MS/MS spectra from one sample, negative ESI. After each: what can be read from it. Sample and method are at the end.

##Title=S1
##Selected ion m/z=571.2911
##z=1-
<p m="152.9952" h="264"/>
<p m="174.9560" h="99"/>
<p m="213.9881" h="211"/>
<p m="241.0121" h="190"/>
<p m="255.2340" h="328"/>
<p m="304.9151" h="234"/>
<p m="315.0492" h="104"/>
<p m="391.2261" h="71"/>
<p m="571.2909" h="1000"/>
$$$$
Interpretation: LPI 16:0, C25H49O12P, [M-H]-; lysophosphatidylinositol by its class-specific fragments. Retention time: 94 s. Energy setting: 25.
Peaks: 241.0121 C6H10O8P-; 255.2340 C16H31O2-; 315.0492 C9H16O10P-; 391.2261 C19H36O6P-; 571.2909 C25H48O12P- precursor

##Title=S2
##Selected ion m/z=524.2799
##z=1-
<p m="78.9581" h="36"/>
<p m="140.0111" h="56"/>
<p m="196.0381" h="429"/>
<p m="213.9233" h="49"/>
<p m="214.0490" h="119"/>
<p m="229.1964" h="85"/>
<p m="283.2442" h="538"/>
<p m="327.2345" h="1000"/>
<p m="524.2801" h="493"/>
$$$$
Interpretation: Level 3: LPE 22:6 | C27H44NO7P | [M-H]-. Double-bond position and branching are not determined. Retention time: 94 s. Energy setting: 25.
Peaks: 196.0381 C5H11NO5P-; 214.0490 C5H13NO6P-; 229.1964 C17H25-; 283.2442 C21H31-; 327.2345 C22H31O2-; 524.2801 C27H43NO7P- precursor

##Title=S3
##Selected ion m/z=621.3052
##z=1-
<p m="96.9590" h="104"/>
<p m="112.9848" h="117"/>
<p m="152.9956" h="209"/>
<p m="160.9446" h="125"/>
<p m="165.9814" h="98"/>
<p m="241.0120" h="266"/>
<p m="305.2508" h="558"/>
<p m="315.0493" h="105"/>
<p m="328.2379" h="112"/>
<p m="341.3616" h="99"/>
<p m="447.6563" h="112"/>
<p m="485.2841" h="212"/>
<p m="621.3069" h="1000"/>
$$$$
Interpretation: Lipid: LPI 20:3 (C29H51O12P, [M-H]-). Retention time: 95 s. Energy setting: 25.
Peaks: 152.9956 C3H6O5P-; 241.0120 C6H10O8P-; 315.0493 C9H16O10P-; 621.3069 C29H50O12P- precursor

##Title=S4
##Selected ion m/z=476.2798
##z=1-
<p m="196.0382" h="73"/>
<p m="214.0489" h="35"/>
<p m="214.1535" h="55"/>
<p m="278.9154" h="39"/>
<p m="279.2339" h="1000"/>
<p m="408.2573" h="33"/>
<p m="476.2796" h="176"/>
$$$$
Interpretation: LPE 18:2, C23H44NO7P, [M-H]-; lysophosphatidylethanolamine by its class-specific fragments. Retention time: 95 s. Energy setting: 25.
Peaks: 196.0382 C5H11NO5P-; 279.2339 C18H31O2-; 476.2796 C23H43NO7P- precursor

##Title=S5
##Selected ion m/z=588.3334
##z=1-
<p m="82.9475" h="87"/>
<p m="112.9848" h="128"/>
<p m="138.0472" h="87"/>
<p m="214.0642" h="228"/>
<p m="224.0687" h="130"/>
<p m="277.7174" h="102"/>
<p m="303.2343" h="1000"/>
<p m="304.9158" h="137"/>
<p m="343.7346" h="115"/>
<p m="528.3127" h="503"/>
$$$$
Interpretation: lysophosphatidylcholine; LPC 20:4; C28H50NO7P; [M+HCOO]-. Retention time: 98 s. Energy setting: 25.
Peaks: 214.0642 C9H13NO3P-; 224.0687 C11H12O5-•; 303.2343 C20H31O2-

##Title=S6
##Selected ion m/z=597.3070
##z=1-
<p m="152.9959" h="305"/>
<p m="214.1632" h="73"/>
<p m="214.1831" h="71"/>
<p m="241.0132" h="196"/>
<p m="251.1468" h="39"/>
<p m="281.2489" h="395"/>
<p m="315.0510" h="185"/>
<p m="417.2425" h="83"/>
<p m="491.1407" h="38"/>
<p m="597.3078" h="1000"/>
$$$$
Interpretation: [M-H]- of LPI 18:1, C27H51O12P (rule-based lipid annotation). Double-bond position and branching are not determined. Retention time: 100 s. Energy setting: 25.
Peaks: 152.9959 C3H6O5P-; 241.0132 C6H10O8P-; 281.2489 C18H33O2-; 417.2425 C21H38O6P-; 597.3078 C27H50O12P- precursor

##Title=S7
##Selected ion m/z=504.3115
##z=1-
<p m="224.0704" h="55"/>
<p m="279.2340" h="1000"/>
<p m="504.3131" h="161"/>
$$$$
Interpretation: Ion formula C25H47NO7P-; adduct and structure open. (p = 1.00). Retention time: 100 s. Energy setting: 25.
Peaks: 224.0704 C7H15NO5P-; 279.2340 C18H31O2-; 504.3131 C25H47NO7P- precursor

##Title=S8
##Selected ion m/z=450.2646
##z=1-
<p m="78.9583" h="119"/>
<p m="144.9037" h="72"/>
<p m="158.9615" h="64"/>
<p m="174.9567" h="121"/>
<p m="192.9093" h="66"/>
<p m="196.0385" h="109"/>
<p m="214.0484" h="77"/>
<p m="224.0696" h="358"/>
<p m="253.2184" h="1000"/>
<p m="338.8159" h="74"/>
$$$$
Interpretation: Level 3: LPE 16:1 | C21H42NO7P | [M-H]-. Retention time: 101 s. Energy setting: 25.
Peaks: 78.9583 O3P-; 196.0385 C5H11NO5P-; 214.0484 C5H13NO6P-; 224.0696 C7H15NO5P-; 253.2184 C16H29O2-

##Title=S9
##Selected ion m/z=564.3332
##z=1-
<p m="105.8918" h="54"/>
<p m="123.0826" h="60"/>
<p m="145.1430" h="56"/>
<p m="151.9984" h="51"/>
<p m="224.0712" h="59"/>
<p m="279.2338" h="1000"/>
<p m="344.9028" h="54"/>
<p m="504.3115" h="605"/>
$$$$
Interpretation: [M+HCOO]- of LPC 18:2, C26H50NO7P (rule-based lipid annotation). Retention time: 103 s. Energy setting: 25.
Peaks: 123.0826 C8H11O-; 279.2338 C18H31O2-; 504.3115 C25H47NO7P-

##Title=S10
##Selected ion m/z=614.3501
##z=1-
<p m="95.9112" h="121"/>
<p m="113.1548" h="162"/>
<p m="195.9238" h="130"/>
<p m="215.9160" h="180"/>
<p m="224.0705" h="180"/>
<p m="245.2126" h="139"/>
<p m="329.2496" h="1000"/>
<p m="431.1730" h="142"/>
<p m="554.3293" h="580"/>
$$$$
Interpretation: LPC 22:5, C30H52NO7P, [M+HCOO]-; lysophosphatidylcholine by its class-specific fragments. The chain is known only by its carbons and double bonds. Retention time: 104 s. Energy setting: 25.
Peaks: 224.0705 C7H15NO5P-; 245.2126 C14H29O3-; 329.2496 C22H33O2-; 431.1730 C19H30NO8P-•

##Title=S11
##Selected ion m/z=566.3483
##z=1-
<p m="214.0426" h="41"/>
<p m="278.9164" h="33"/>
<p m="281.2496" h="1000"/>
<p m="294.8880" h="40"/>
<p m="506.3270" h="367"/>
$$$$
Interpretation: LPC 18:1, C26H52NO7P, [M+HCOO]-; lysophosphatidylcholine by its class-specific fragments. Retention time: 106 s. Energy setting: 25.
Peaks: 281.2496 C18H33O2-; 506.3270 C25H49NO7P-

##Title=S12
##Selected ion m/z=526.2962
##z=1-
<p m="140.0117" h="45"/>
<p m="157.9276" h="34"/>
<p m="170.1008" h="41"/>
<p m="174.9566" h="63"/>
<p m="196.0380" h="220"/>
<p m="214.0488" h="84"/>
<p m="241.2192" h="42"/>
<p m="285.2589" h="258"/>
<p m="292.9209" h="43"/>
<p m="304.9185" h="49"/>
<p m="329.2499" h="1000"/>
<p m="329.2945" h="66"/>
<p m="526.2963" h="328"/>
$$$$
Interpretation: [M-H]- of LPE 22:5, C27H46NO7P (rule-based lipid annotation). Retention time: 106 s. Energy setting: 25.
Peaks: 140.0117 C2H7NO4P-; 196.0380 C5H11NO5P-; 214.0488 C5H13NO6P-; 285.2589 C21H33-; 329.2499 C22H33O2-; 526.2963 C27H45NO7P- precursor

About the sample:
Source: Homo sapiens
Acquired on: ABI Sciex 6600 TripleTOF
Run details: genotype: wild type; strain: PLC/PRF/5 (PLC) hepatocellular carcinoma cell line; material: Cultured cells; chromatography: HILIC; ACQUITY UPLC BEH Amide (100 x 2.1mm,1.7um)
Study: A Mammalian Conserved Circular RNA CircLARP2 Regulates Hepatocellular Carcinoma Metastasis and Lipid Metabolism (Part 1)
Accession: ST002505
